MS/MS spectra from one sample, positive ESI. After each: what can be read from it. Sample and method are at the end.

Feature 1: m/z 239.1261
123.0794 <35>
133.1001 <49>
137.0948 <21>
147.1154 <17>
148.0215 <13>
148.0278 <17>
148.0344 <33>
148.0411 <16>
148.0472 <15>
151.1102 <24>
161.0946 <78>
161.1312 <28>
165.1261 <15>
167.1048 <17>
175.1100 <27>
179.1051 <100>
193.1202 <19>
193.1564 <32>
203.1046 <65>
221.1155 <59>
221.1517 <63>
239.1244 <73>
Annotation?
Composition C13H19O4+; not identified further. Confidence 0.97. Retention time: 5.7 min.
Annotated peaks: 123.0794 C8H11O+; 133.1001 C10H13+; 137.0948 C9H13O+; 147.1154 C11H15+ loss of C2H4O4; 151.1102 C10H15O+ loss of C3H4O3; 161.0946 C11H13O+ loss of C2H6O3; 161.1312 C12H17+ loss of CH2O4; 165.1261 C11H17O+ loss of C2H2O3; 167.1048 C10H15O2+ loss of C3H4O2; 175.1100 C12H15O+ loss of CH2O2 + H2O; 179.1051 C11H15O2+ loss of C2H4O2; 193.1202 C12H17O2+ loss of CH2O2; 203.1046 C13H15O2+ loss of 2 H2O; 221.1155 C13H17O3+ loss of H2O; 239.1244 C13H19O4+ (precursor)

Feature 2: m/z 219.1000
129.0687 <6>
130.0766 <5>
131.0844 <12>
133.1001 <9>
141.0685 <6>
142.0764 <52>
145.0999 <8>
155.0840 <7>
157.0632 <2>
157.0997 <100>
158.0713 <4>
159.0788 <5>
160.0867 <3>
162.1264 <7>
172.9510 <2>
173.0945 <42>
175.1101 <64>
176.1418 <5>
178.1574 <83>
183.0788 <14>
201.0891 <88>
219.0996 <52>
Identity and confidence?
Composition C13H15O3+; not identified further. Confidence 1.00. Retention time: 5.7 min.
Annotated peaks: 129.0687 C10H9+ loss of C3H6O3; 131.0844 C10H11+ loss of C3H4O3; 133.1001 C10H13+ loss of C3H2O3; 141.0685 C11H9+ loss of C2H6O3; 142.0764 C11H10+•; 145.0999 C11H13+ loss of C2H2O3; 155.0840 C12H11+ loss of CH2O2 + H2O; 157.0997 C12H13+ loss of CH2O3; 159.0788 C11H11O+ loss of C2H4O2; 173.0945 C12H13O+ loss of CH2O2; 175.1101 C12H15O+ loss of CO2; 183.0788 C13H11O+ loss of 2 H2O; 201.0891 C13H13O2+ loss of H2O; 219.0996 C13H15O3+ (precursor)

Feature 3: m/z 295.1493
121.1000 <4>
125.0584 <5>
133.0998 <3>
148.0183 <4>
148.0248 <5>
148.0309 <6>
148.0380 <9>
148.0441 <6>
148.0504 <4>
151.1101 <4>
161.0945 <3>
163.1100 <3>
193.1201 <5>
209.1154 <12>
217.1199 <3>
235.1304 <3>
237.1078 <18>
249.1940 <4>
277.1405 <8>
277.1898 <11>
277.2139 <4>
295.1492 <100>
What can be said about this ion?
Composition C14H24NaO5+; not identified further. This ion alone may not settle the call. Confidence 0.97. Retention time: 5.7 min.
Annotated peaks: 121.1000 C9H13+; 125.0584 C7H9O2+; 133.0998 C10H13+; 148.0504 C9H8O2+•; 151.1101 C10H15O+; 161.0945 C11H13O+; 163.1100 C11H15O+; 193.1201 C12H17O2+; 209.1154 C12H17O3+ loss of C2H7NaO2; 217.1199 C14H17O2+ loss of H7NaO3; 235.1304 C14H19O3+ loss of H5NaO2; 237.1078 C11H18NaO4+ loss of C3H6O; 295.1492 C14H24NaO5+ (precursor)

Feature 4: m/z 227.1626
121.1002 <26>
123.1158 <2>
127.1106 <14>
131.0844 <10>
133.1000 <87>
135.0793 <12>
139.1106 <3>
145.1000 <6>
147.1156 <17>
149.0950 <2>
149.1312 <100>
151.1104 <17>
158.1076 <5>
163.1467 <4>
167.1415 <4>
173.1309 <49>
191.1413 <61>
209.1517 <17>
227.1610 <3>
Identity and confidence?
Composition C13H23O3+; not identified further. Confidence 1.00. Retention time: 5.8 min.
Annotated peaks: 121.1002 C9H13+; 127.1106 C8H15O+; 131.0844 C10H11+ loss of C3H12O3; 133.1000 C10H13+ loss of C3H10O3; 145.1000 C11H13+ loss of C2H10O3; 147.1156 C11H15+ loss of C2H8O3; 149.1312 C11H17+ loss of C2H6O3; 151.1104 C10H15O+ loss of C3H8O2; 163.1467 C12H19+ loss of CH2O2 + H2O; 173.1309 C13H17+ loss of 3 H2O; 191.1413 C13H19O+ loss of 2 H2O; 209.1517 C13H21O2+ loss of H2O; 227.1610 C13H23O3+ (precursor)

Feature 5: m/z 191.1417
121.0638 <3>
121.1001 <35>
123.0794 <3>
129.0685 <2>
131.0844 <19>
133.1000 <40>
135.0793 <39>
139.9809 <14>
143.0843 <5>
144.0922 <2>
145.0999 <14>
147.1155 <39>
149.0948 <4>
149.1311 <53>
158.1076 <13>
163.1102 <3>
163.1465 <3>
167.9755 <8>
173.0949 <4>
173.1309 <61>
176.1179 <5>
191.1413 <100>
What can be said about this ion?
Composition C13H19O+; not identified further. Confidence 1.00. May be an in-source fragment of scan 4. Retention time: 5.8 min.
Annotated peaks: 121.0638 C8H9O+ loss of C5H10; 121.1001 C9H13+ loss of C4H6O; 123.0794 C8H11O+ loss of C5H8; 131.0844 C10H11+ loss of C3H8O; 133.1000 C10H13+ loss of C3H6O; 135.0793 C9H11O+ loss of C4H8; 143.0843 C11H11+ loss of C2H8O; 145.0999 C11H13+ loss of C2H6O; 147.1155 C11H15+ loss of C2H4O; 149.0948 C10H13O+ loss of C3H6; 149.1311 C11H17+ loss of C2H2O; 158.1076 C12H14+•; 163.1102 C11H15O+ loss of C2H4; 163.1465 C12H19+ loss of CO; 173.1309 C13H17+ loss of H2O; 191.1413 C13H19O+ (precursor)

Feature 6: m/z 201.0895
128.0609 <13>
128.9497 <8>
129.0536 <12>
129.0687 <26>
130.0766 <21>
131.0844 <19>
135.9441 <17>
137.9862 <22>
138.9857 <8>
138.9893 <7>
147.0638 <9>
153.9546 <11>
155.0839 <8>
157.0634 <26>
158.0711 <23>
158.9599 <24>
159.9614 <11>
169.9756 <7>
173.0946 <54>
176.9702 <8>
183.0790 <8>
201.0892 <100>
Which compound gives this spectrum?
Composition C13H13O2+; not identified further. Confidence 0.99. Retention time: 5.8 min.
Annotated peaks: 128.0609 C10H8+•; 129.0687 C10H9+ loss of C3H4O2; 130.0766 C10H10+•; 131.0844 C10H11+ loss of C3H2O2; 155.0839 C12H11+ loss of CH2O2; 157.0634 C11H9O+ loss of C2H4O; 158.0711 C11H10O+•; 173.0946 C12H13O+ loss of CO; 183.0790 C13H11O+ loss of H2O; 201.0892 C13H13O2+ (precursor)

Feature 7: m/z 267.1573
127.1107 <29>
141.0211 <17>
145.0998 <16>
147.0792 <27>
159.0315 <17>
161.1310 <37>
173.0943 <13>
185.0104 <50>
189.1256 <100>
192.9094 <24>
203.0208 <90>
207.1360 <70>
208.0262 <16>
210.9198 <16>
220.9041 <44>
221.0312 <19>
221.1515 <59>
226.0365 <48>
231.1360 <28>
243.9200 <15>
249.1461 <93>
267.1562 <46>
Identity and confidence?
Composition C15H23O4+; not identified further. Confidence 1.00. Retention time: 5.8 min.
Annotated peaks: 127.1107 C8H15O+; 145.0998 C11H13+; 147.0792 C10H11O+; 161.1310 C12H17+; 173.0943 C12H13O+ loss of C3H10O3; 189.1256 C13H17O+ loss of C2H6O3; 207.1360 C13H19O2+ loss of C2H4O2; 221.1515 C14H21O2+ loss of CH2O2; 231.1360 C15H19O2+ loss of 2 H2O; 249.1461 C15H21O3+ loss of H2O; 267.1562 C15H23O4+ (precursor)
Chance of each structure for C15H22O4 [M+H]+: CC1=COC2OC3(C)CCC4C(C)CCC1C24OO3: 0.41; none of these: 0.59

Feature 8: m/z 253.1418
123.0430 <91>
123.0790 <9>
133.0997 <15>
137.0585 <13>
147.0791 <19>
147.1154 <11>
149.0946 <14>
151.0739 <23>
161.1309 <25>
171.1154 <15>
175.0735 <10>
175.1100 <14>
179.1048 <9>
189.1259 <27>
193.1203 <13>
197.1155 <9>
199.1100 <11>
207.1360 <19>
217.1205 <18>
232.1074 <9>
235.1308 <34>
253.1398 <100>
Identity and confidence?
Ion C14H21O4+, likely [M+H]+ of C14H20O4; structure open. Confidence 0.77. Retention time: 5.9 min.
Annotated peaks: 123.0430 C7H7O2+; 123.0790 C8H11O+; 133.0997 C10H13+; 137.0585 C8H9O2+; 147.0791 C10H11O+; 147.1154 C11H15+; 149.0946 C10H13O+; 151.0739 C9H11O2+; 161.1309 C12H17+ loss of C2H4O4; 171.1154 C13H15+ loss of CH6O4; 175.0735 C11H11O2+ loss of C3H10O2; 175.1100 C12H15O+ loss of C2H6O3; 179.1048 C11H15O2+ loss of C3H6O2; 189.1259 C13H17O+ loss of CH2O2 + H2O; 193.1203 C12H17O2+ loss of C2H4O2; 197.1155 C11H17O3+ loss of C3H4O; 199.1100 C14H15O+ loss of 3 H2O; 207.1360 C13H19O2+ loss of CH2O2; 217.1205 C14H17O2+ loss of 2 H2O; 235.1308 C14H19O3+ loss of H2O; 253.1398 C14H21O4+ (precursor)

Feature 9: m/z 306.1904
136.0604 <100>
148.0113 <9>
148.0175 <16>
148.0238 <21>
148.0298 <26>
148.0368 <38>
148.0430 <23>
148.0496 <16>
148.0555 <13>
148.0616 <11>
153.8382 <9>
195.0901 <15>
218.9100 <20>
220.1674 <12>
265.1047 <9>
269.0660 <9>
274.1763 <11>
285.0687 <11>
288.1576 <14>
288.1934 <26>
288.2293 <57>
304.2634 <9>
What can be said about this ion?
Unknown. Retention time: 6.0 min.

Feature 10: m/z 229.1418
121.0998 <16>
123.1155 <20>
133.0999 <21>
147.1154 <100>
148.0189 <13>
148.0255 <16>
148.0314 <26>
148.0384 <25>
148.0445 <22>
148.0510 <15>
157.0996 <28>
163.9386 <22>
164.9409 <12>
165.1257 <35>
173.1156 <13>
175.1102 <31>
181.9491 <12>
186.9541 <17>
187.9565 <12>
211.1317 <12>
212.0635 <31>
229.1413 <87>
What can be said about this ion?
Composition C12H21O4+; not identified further. Confidence 0.97. Retention time: 6.0 min.
Annotated peaks: 121.0998 C9H13+; 123.1155 C9H15+; 133.0999 C10H13+ loss of C2H8O4; 147.1154 C11H15+ loss of CH6O4; 157.0996 C12H13+ loss of H8O4; 165.1257 C11H17O+ loss of CH2O2 + H2O; 173.1156 C9H17O3+ loss of C3H4O; 175.1102 C12H15O+ loss of 3 H2O; 211.1317 C12H19O3+ loss of H2O; 229.1413 C12H21O4+ (precursor)
Chance of each structure for C12H20O4 [M+H]+: 12-hydroxy-9,10-dihydrojasmonic acid, O=C(O)CC1CCC(=O)C1CCCCCO: 0.13; 11-hydroxy-9,10-dihydrojasmonic acid, CC(O)CCCC1C(=O)CCC1CC(=O)O: 0.05; none of these: 0.82

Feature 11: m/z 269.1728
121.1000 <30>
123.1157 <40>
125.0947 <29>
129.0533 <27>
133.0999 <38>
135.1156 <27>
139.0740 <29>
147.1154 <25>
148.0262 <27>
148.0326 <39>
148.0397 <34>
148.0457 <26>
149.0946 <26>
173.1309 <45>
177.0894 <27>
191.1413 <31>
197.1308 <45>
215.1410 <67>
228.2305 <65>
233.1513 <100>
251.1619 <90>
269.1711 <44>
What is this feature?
Composition C15H25O4+; not identified further. Confidence 0.98. Retention time: 6.0 min.
Annotated peaks: 121.1000 C9H13+; 123.1157 C9H15+; 125.0947 C8H13O+; 129.0533 C6H9O3+; 133.0999 C10H13+; 135.1156 C10H15+; 139.0740 C8H11O2+; 147.1154 C11H15+; 149.0946 C10H13O+; 173.1309 C13H17+ loss of C2H8O4; 191.1413 C13H19O+ loss of C2H6O3; 197.1308 C15H17+ loss of H8O4; 215.1410 C15H19O+ loss of 3 H2O; 233.1513 C15H21O2+ loss of 2 H2O; 251.1619 C15H23O3+ loss of H2O; 269.1711 C15H25O4+ (precursor)

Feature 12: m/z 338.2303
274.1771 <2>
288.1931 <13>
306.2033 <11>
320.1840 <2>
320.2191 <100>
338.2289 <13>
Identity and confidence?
Ion C19H32NO4+, likely [M+H]+ of C19H31NO4; structure open. Confidence 0.96. Retention time: 6.0 min.
Annotated peaks: 288.1931 C18H26NO2+ loss of CH6O2; 306.2033 C18H28NO3+ loss of CH4O; 320.2191 C19H30NO3+ loss of H2O; 338.2289 C19H32NO4+ (precursor)
Chance of each structure for C19H31NO4 [M+H]+: CCCCCC(O)C=Cc1ocnc1CCCCCCC(=O)OC: 0.48; COC1CCC2CC3N(C)CCC4(C(C)C(=O)CCC34O)C2C1O: 0.03; none of these: 0.49

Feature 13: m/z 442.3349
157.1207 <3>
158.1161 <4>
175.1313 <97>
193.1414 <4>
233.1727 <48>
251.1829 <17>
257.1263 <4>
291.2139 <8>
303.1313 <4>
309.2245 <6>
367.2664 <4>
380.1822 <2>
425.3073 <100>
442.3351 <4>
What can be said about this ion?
Ion C21H48NO8+, likely [M+NH4]+ of C21H44O8; structure open. Class: Organooxygen compounds. Confidence 0.90. Retention time: 6.1 min.
Annotated peaks: 175.1313 C9H19O3+; 193.1414 C9H21O4+; 233.1727 C12H25O4+; 251.1829 C12H27O5+; 309.2245 C15H33O6+; 367.2664 C18H39O7+ loss of C3H9NO; 425.3073 C21H45O8+ loss of NH3; 442.3351 C21H48NO8+ (precursor)

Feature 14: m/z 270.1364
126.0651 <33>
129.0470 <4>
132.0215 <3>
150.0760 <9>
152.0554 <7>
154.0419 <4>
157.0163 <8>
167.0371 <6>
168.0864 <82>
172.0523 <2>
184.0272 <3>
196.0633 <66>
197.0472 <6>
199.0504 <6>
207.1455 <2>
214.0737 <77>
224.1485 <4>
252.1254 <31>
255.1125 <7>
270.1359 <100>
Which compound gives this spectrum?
Ion C11H20N5OS+, likely [M+H]+ of C11H19N5OS; structure open. Class: Triazines. Confidence 0.99. Retention time: 6.1 min.
Annotated peaks: 126.0651 C5H8N3O+; 129.0470 C5H9N2S+; 150.0760 C6H8N5+; 152.0554 C5H6N5O+; 154.0419 C6H8N3S+; 157.0163 C4H5N4OS+; 167.0371 C6H7N4S+; 168.0864 C6H10N5O+; 196.0633 C7H10N5S+ loss of C4H10O; 197.0472 C7H9N4OS+ loss of C4H11N; 214.0737 C7H12N5OS+ loss of C4H8; 224.1485 C10H18N5O+ loss of CH2S; 252.1254 C11H18N5S+ loss of H2O; 270.1359 C11H20N5OS+ (precursor)
Chance of each structure for C11H19N5OS [M+H]+: CS(=O)c1nc(NC2CC2)nc(NC(C)(C)C)n1: 0.49; none of these: 0.51

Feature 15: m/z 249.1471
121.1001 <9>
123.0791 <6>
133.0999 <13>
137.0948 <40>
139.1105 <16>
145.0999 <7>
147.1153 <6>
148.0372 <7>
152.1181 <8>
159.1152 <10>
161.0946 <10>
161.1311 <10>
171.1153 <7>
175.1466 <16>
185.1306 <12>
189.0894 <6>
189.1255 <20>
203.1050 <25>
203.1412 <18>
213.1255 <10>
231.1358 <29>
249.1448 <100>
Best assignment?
Composition C15H21O3+; not identified further. Confidence 1.00. Retention time: 6.1 min.
Annotated peaks: 121.1001 C9H13+; 123.0791 C8H11O+; 133.0999 C10H13+; 137.0948 C9H13O+; 139.1105 C9H15O+; 145.0999 C11H13+; 147.1153 C11H15+; 159.1152 C12H15+ loss of C3H6O3; 161.0946 C11H13O+ loss of C4H8O2; 161.1311 C12H17+ loss of C3H4O3; 171.1153 C13H15+ loss of C2H6O3; 175.1466 C13H19+ loss of C2H2O3; 185.1306 C14H17+ loss of CH2O2 + H2O; 189.0894 C12H13O2+ loss of C3H8O; 189.1255 C13H17O+ loss of C2H4O2; 203.1050 C13H15O2+ loss of C2H6O; 203.1412 C14H19O+ loss of CH2O2; 213.1255 C15H17O+ loss of 2 H2O; 231.1358 C15H19O2+ loss of H2O; 249.1448 C15H21O3+ (precursor)

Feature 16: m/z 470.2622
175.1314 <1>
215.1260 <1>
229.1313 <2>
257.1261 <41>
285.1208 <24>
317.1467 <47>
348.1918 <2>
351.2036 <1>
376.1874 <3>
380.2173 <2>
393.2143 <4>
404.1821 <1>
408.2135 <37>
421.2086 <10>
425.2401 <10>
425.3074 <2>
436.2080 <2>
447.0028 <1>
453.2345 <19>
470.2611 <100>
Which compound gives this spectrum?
Composition C26H36N3O5+; not identified further. Confidence 0.92. Retention time: 6.2 min.
Annotated peaks: 257.1261 C15H17N2O2+; 285.1208 C16H17N2O3+; 317.1467 C17H21N2O4+; 376.1874 C24H26NO3+ loss of C2H10N2O2; 393.2143 C24H29N2O3+ loss of C2H7NO2; 408.2135 C25H30NO4+ loss of CH6N2O; 421.2086 C25H29N2O4+ loss of CH7NO; 425.2401 C25H33N2O4+ loss of CH3NO; 453.2345 C26H33N2O5+ loss of NH3; 470.2611 C26H36N3O5+ (precursor)

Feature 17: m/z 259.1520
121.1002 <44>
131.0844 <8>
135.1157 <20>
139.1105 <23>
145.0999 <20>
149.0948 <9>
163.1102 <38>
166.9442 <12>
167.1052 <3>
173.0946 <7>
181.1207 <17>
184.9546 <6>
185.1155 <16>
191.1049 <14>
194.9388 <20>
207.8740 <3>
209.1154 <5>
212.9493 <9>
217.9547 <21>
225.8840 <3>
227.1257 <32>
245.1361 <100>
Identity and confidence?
Ion C13H23O5+, likely [M+H]+ of C13H22O5; structure open. Confidence 0.91. Retention time: 6.2 min.
Annotated peaks: 121.1002 C9H13+; 131.0844 C10H11+; 135.1157 C10H15+; 139.1105 C9H15O+; 145.0999 C11H13+; 149.0948 C10H13O+; 163.1102 C11H15O+ loss of C2H8O4; 173.0946 C12H13O+ loss of CH10O4; 181.1207 C11H17O2+ loss of C2H6O3; 185.1155 C10H17O3+ loss of C3H6O2; 191.1049 C12H15O2+ loss of CH8O3; 209.1154 C12H17O3+ loss of CH6O2; 227.1257 C12H19O4+ loss of CH4O; 245.1361 C12H21O5+ loss of CH2

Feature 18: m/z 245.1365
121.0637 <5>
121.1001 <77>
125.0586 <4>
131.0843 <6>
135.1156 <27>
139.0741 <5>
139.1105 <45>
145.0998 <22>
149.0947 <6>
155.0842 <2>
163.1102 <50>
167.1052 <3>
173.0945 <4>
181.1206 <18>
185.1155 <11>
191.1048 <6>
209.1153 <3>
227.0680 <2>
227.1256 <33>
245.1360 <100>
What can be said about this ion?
Composition C12H21O5+; not identified further. Confidence 1.00. Possibly an in-source product of scan 17. Retention time: 6.2 min.
Annotated peaks: 121.0637 C8H9O+; 121.1001 C9H13+; 125.0586 C7H9O2+; 131.0843 C10H11+; 135.1156 C10H15+; 139.0741 C8H11O2+; 139.1105 C9H15O+; 145.0998 C11H13+; 149.0947 C10H13O+ loss of C2H8O4; 163.1102 C11H15O+ loss of CH6O4; 167.1052 C10H15O2+ loss of C2H6O3; 173.0945 C12H13O+ loss of H8O4; 181.1206 C11H17O2+ loss of CH2O2 + H2O; 185.1155 C10H17O3+ loss of C2H4O2; 191.1048 C12H15O2+ loss of 3 H2O; 209.1153 C12H17O3+ loss of 2 H2O; 227.1256 C12H19O4+ loss of H2O; 245.1360 C12H21O5+ (precursor)

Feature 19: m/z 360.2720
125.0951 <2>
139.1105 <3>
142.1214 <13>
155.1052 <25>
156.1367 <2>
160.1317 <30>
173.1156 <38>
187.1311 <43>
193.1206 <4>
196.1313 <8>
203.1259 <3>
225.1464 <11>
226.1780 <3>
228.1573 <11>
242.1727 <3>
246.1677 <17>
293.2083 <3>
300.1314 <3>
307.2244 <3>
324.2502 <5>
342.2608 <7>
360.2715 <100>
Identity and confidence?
Ion C19H38NO5+, likely [M+H]+ of C19H37NO5; structure open. Class: Fatty Acyls. Confidence 0.87. Retention time: 6.3 min.
Annotated peaks: 125.0951 C8H13O+; 139.1105 C9H15O+; 142.1214 C8H16NO+; 155.1052 C9H15O2+; 156.1367 C9H18NO+; 160.1317 C8H18NO2+; 173.1156 C9H17O3+; 187.1311 C10H19O3+; 193.1206 C12H17O2+; 196.1313 C11H18NO2+; 203.1259 C10H19O4+; 226.1780 C13H24NO2+; 228.1573 C12H22NO3+; 242.1727 C13H24NO3+; 246.1677 C12H24NO4+; 293.2083 C18H29O3+ loss of CH9NO2; 307.2244 C19H31O3+ loss of 2 H2O + NH3; 324.2502 C19H34NO3+ loss of 2 H2O; 342.2608 C19H36NO4+ loss of H2O; 360.2715 C19H38NO5+ (precursor)

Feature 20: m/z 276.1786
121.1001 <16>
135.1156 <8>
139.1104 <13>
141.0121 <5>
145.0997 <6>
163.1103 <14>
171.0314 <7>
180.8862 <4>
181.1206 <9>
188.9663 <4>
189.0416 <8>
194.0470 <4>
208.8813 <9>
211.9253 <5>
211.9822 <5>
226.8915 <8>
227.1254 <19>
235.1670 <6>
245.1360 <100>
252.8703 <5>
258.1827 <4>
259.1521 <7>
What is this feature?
Ion C13H26NO5+, likely [M+NH4]+ of C13H22O5; structure open. Confidence 0.92. Retention time: 6.3 min.
Annotated peaks: 121.1001 C9H13+; 135.1156 C10H15+; 139.1104 C9H15O+; 145.0997 C11H13+; 163.1103 C11H15O+; 181.1206 C11H17O2+ loss of C2H9NO3; 227.1254 C12H19O4+ loss of CH7NO; 245.1360 C12H21O5+ loss of CH5N; 259.1521 C13H23O5+ loss of NH3

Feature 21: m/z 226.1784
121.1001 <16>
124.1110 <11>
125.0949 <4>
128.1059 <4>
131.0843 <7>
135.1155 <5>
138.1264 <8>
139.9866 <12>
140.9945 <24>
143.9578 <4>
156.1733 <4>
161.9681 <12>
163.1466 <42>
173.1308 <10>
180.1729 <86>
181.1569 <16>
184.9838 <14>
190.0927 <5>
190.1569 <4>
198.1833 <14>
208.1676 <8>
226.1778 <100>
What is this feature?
Composition C13H24NO2+; not identified further. Confidence 1.00. Retention time: 6.3 min.
Annotated peaks: 121.1001 C9H13+; 124.1110 C8H14N+; 125.0949 C8H13O+; 128.1059 C7H14NO+ loss of C6H10O; 131.0843 C10H11+ loss of C3H13NO2; 135.1155 C10H15+ loss of C3H9NO2; 138.1264 C9H16N+ loss of C4H8O2; 156.1733 C10H22N+ loss of C3H2O2; 163.1466 C12H19+ loss of CH5NO2; 173.1308 C13H17+ loss of 2 H2O + NH3; 180.1729 C12H22N+ loss of CH2O2; 181.1569 C12H21O+ loss of CH3NO; 190.1569 C13H20N+ loss of 2 H2O; 198.1833 C12H24NO+ loss of CO; 208.1676 C13H22NO+ loss of H2O; 226.1778 C13H24NO2+ (precursor)

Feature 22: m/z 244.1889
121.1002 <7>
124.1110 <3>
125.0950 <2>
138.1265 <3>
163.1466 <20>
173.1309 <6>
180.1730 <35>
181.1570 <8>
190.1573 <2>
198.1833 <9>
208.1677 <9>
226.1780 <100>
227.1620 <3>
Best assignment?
Ion C13H26NO3+, likely [M+H]+ of C13H25NO3; structure open. Class: Fatty Acyls. Confidence 0.96. Retention time: 6.3 min.
Annotated peaks: 121.1002 C9H13+; 163.1466 C12H19+ loss of CH7NO3; 173.1309 C13H17+ loss of H9NO3; 180.1730 C12H22N+ loss of CH2O2 + H2O; 181.1570 C12H21O+ loss of CH5NO2; 198.1833 C12H24NO+ loss of CH2O2; 208.1677 C13H22NO+ loss of 2 H2O; 226.1780 C13H24NO2+ loss of H2O
Chance of each structure for C13H25NO3 [M+H]+: 13-amino-13-oxotridecanoic acid, NC(=O)CCCCCCCCCCCC(=O)O (in silico): 0.21; none of these: 0.79

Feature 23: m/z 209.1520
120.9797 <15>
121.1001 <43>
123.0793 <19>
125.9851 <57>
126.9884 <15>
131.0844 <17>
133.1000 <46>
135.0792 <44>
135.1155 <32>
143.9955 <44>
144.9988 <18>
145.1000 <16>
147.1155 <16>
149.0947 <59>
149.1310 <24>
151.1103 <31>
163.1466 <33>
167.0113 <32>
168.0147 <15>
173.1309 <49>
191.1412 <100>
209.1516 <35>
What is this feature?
Ion C13H21O2+, likely [M+H]+ of C13H20O2; structure open. Confidence 0.92. Retention time: 6.4 min.
Annotated peaks: 121.1001 C9H13+ loss of C4H8O2; 123.0793 C8H11O+ loss of C5H10O; 131.0844 C10H11+ loss of C3H10O2; 133.1000 C10H13+ loss of C3H8O2; 135.0792 C9H11O+ loss of C4H10O; 135.1155 C10H15+ loss of C3H6O2; 145.1000 C11H13+ loss of C2H8O2; 147.1155 C11H15+ loss of C2H6O2; 149.0947 C10H13O+ loss of C3H8O; 149.1310 C11H17+ loss of C2H4O2; 151.1103 C10H15O+ loss of C3H6O; 163.1466 C12H19+ loss of CH2O2; 173.1309 C13H17+ loss of 2 H2O; 191.1412 C13H19O+ loss of H2O; 209.1516 C13H21O2+ (precursor)

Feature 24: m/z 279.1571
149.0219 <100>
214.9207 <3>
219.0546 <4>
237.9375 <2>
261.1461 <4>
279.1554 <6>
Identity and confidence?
Ion C16H23O4+, likely [M+H]+ of C16H22O4; structure open. Class: Benzene and substituted derivatives. Confidence 0.90. Retention time: 6.5 min.
Annotated peaks: 149.0219 C8H5O3+; 279.1554 C16H23O4+ (precursor)
Chance of each structure for C16H22O4 [M+H]+: Diisobutyl phthalate, CC(C)COC(=O)c1ccccc1C(=O)OCC(C)C: 0.06; Dibutyl phthalate, CCCCOC(=O)c1ccccc1C(=O)OCCCC: 0.05; Octyl hydrogen phthalate, CCCCCCCCOC(=O)c1ccccc1C(=O)O: 0.04; none of these: 0.85

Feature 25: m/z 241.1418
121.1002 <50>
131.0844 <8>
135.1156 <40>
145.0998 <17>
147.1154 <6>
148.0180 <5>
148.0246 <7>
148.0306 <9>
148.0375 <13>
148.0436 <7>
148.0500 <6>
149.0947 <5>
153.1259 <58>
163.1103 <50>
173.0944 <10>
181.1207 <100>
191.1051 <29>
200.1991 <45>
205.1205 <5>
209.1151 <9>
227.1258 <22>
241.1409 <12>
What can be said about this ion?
Composition C13H21O4+; not identified further. Confidence 1.00. Retention time: 6.6 min.
Annotated peaks: 121.1002 C9H13+; 131.0844 C10H11+; 135.1156 C10H15+; 145.0998 C11H13+ loss of C2H8O4; 147.1154 C11H15+ loss of C2H6O4; 149.0947 C10H13O+ loss of C3H8O3; 153.1259 C10H17O+ loss of C3H4O3; 163.1103 C11H15O+ loss of C2H6O3; 173.0944 C12H13O+ loss of CH8O3; 181.1207 C11H17O2+ loss of C2H4O2; 191.1051 C12H15O2+ loss of CH6O2; 205.1205 C13H17O2+ loss of 2 H2O; 209.1151 C12H17O3+ loss of CH4O; 227.1258 C12H19O4+ loss of CH2; 241.1409 C13H21O4+ (precursor)

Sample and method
Instrument: Orbitrap Fusion
Preparation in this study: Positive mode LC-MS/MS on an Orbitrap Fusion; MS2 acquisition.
Method: positive mode, MS2, Orbitrap Fusion
Project: DOM Interlab-LCMS 2021 - lab20
MassIVE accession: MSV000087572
